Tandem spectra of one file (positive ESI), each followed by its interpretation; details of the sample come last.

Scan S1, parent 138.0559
**High (40-100%)** 138.0551 [C7H8NO2+ (precursor)]
**Mid (10-40%)** 92.0496 [C6H6N+], 94.0652 [C6H8N+]
**Low (0-10%)** 65.0387 [C5H5+], 67.0546 [C5H7+], 78.0343 [C5H4N+], 79.0414, 93.0566 [C6H7N+•], 95.0686, 96.0445 [C5H6NO+], 110.0606 [C6H8NO+]
Ion formula C7H8NO2+; adduct and structure open. Likely class: Pyridines and derivatives. Estimated probability 1.00. tR 8.7 min. Collision energy 20.

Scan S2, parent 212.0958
**High (40-100%)** 212.0953 [C7H18NO4S+ (precursor)]
**Mid (10-40%)** 72.0810 [C4H10N+], 90.0917 [C4H12NO+], 123.0121 [C3H7O3S+]
Ion formula C7H18NO4S+; adduct and structure open. Likely class: Organic sulfonic acids and derivatives. Estimated probability 1.00. tR 8.8 min. Collision energy 20.
Possible structures for C7H17NO4S [M+H]+ (probability): C[N+](C)(CCO)CCCS(=O)(=O)[O-] 0.30 | other 0.70

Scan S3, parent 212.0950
**High (40-100%)** 212.0950 [C7H18NO4S+ (precursor)]
**Mid (10-40%)** 72.0809 [C4H10N+], 90.0915 [C4H12NO+], 123.0107 [C3H7O3S+]
**Low (0-10%)** 88.0754 [C4H10NO+], 168.0680 [C5H14NO3S+]
Ion formula C7H18NO4S+; adduct and structure open. Likely class: Organic sulfonic acids and derivatives. Estimated probability 1.00. tR 8.8 min. Collision energy 20.
Possible structures for C7H17NO4S [M+H]+ (probability): C[N+](C)(CCO)CCCS(=O)(=O)[O-] 0.30 | other 0.70

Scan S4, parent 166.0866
**High (40-100%)** 120.0812 [C8H10N+ phenylalanine immonium]
**Mid (10-40%)** 103.0546 [C8H7+], 121.0841
**Low (0-10%)** 93.0690 [C7H9+ from *Cc1ccccc1]
Best structure, with high confidence: Phenylalanine, NC(Cc1ccccc1)C(=O)O (C9H11NO2, [M+H]+). Estimated probability 0.94. tR 8.8 min. Collision energy 20.
Possible structures for C9H11NO2 [M+H]+ (probability): Phenylalanine, NC(Cc1ccccc1)C(=O)O 0.94 | other 0.06

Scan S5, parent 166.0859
**High (40-100%)** 120.0813 [C8H10N+]
**Mid (10-40%)** 103.0547 [C8H7+]
**Low (0-10%)** 121.0846
[M+H]+, C9H11NO2, c1ccccc1CC(N)C(=O)O, Phenylalanine [level 2]. Compound class: Carboxylic acids and derivatives. tR 8.8 min. Collision energy 20.

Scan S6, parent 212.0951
**High (40-100%)** 212.0950 [C7H18NO4S+ (precursor)]
**Mid (10-40%)** 72.0809 [C4H10N+], 90.0914 [C4H12NO+], 123.0111 [C3H7O3S+]
**Low (0-10%)** 88.0759 [C4H10NO+], 168.0678
Ion formula C7H18NO4S+; adduct and structure open. Estimated probability 1.00. tR 8.8 min. Collision energy 20.
Possible structures for C7H17NO4S [M+H]+ (probability): C[N+](C)(CCO)CCCS(=O)(=O)[O-] 0.30 | other 0.70

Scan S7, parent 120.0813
**High (40-100%)** 103.0546 [C8H7+], 118.0864, 120.0816 [C8H10N+ (precursor)]
**Mid (10-40%)** 77.0387 [C6H5+], 91.0544 [C7H7+], 105.0446
Ion formula C8H10N+; adduct and structure open. Possibly formed in the source. Estimated probability 0.99. tR 8.8 min. Collision energy 20.

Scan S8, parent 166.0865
**High (40-100%)** 120.0812 [C8H10N+]
**Mid (10-40%)** 103.0547 [C8H7+]
**Low (0-10%)** 121.0843
[M+H]+, C9H11NO2, NC(Cc1ccccc1)C(=O)O, Phenylalanine [level 2]. tR 8.9 min. Collision energy 20.

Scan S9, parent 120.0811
**High (40-100%)** 103.0550 [C8H7+], 120.0808 [C8H10N+ (precursor)]
**Mid (10-40%)** 77.0392 [C6H5+], 91.0544 [C7H7+], 93.0707 [C7H9+], 95.0500, 105.0454, 118.0873
**Low (0-10%)** 104.0583, 118.0656
Ion formula C8H10N+; adduct and structure open. Possibly formed in the source. Estimated probability 1.00. tR 8.9 min. Collision energy 20.

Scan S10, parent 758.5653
**High (40-100%)** 184.0733 [C5H15NO4P+], 758.5721 [C42H81NO8P+ (precursor)]
**Low (0-10%)** 185.0761, 756.5526
Lipid PC 34:2 (C42H80NO8P, [M+H]+); chains and positions are not fixed. Estimated probability 0.97. tR 8.9 min. Collision energy 20.

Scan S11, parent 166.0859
**High (40-100%)** 120.0810 [C8H10N+]
**Mid (10-40%)** 103.0546 [C8H7+]
**Low (0-10%)** 121.0844
[M+H]+ of Phenylalanine (C9H11NO2); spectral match. NC(Cc1ccccc1)C(=O)O. tR 8.9 min. Collision energy 20.

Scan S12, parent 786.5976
**High (40-100%)** 184.0726 [C5H15NO4P+], 784.5862, 786.6006 [C44H85NO8P+ (precursor)]
**Mid (10-40%)** 166.0866 [C9H12NO2+]
**Low (0-10%)** 185.0760, 698.7864, 699.2904, 783.5704
[M+H]+ of PC 36:2, C44H84NO8P (rule-based lipid annotation). tR 9.0 min. Collision energy 20.

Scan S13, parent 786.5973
**High (40-100%)** 184.0732 [C5H15NO4P+], 784.5858, 786.6008 [C44H85NO8P+ (precursor)]
**Low (0-10%)** 166.0872 [C9H12NO2+], 185.0766, 783.5757
PC 36:2, C44H84NO8P, [M+H]+; phosphatidylcholine by its class-specific fragments. tR 9.0 min. Collision energy 20.

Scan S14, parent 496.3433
**High (40-100%)** 104.1075 [C5H14NO+], 184.0733 [C5H15NO4P+], 496.3410 [C24H51NO7P+ (precursor)]
**Low (0-10%)** 86.0967 [C5H12N+], 105.1103, 116.0709, 185.0761, 258.1091 [C8H21NO6P+], 313.2724 [C19H37O3+], 478.3312 [C24H49NO6P+]
C24H51NO7P, seen as [M]+: LPC 16:0. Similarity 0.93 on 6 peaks. tR 9.1 min. Collision energy 20.

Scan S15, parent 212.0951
**High (40-100%)** 212.0948 [C7H18NO4S+ (precursor)]
**Mid (10-40%)** 72.0809 [C4H10N+], 90.0915 [C4H12NO+], 123.0112 [C3H7O3S+], 168.0693 [C5H14NO3S+]
**Low (0-10%)** 88.0760 [C4H10NO+]
Ion formula C7H18NO4S+; adduct and structure open. Estimated probability 1.00. tR 9.1 min. Collision energy 20.
Possible structures for C7H17NO4S [M+H]+ (probability): C[N+](C)(CCO)CCCS(=O)(=O)[O-] 0.30 | other 0.70

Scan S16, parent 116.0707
**High (40-100%)** 70.0651 [C4H8N+]
**Mid (10-40%)** 116.0709 [C5H10NO2+ (precursor)]
**Low (0-10%)** 71.0686
Ion formula C5H10NO2+; adduct and structure open. Likely class: Carboxylic acids and derivatives. Possibly formed in the source. Estimated probability 1.00. tR 9.1 min. Collision energy 20.

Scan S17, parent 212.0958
**High (40-100%)** 212.0947 [C7H18NO4S+ (precursor)]
**Mid (10-40%)** 72.0809 [C4H10N+], 90.0916 [C4H12NO+], 123.0113 [C3H7O3S+]
**Low (0-10%)** 73.0842, 88.0760 [C4H10NO+], 168.0690 [C5H14NO3S+]
Ion formula C7H18NO4S+; adduct and structure open. Likely class: Organic sulfonic acids and derivatives. Estimated probability 1.00. tR 9.1 min. Collision energy 20.
Possible structures for C7H17NO4S [M+H]+ (probability): C[N+](C)(CCO)CCCS(=O)(=O)[O-] 0.30 | other 0.70

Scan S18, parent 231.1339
**High (40-100%)** 116.0709 [C5H10NO2+]
**Mid (10-40%)** 70.0652 [C4H8N+]
**Low (0-10%)** 117.0742
Ion formula C10H19N2O4+; adduct and structure open. Estimated probability 1.00. tR 9.1 min. Collision energy 20.

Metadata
Organism or sample type: Homo sapiens
Acquired on: Bruker Impact II QqTOF
Clinical group: decompensated NAFLD-related cirrhosis
Method: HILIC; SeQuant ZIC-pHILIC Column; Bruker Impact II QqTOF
Material: serum
Sample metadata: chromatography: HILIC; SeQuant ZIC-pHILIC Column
Project: Cirrhosis-related metabolomics study
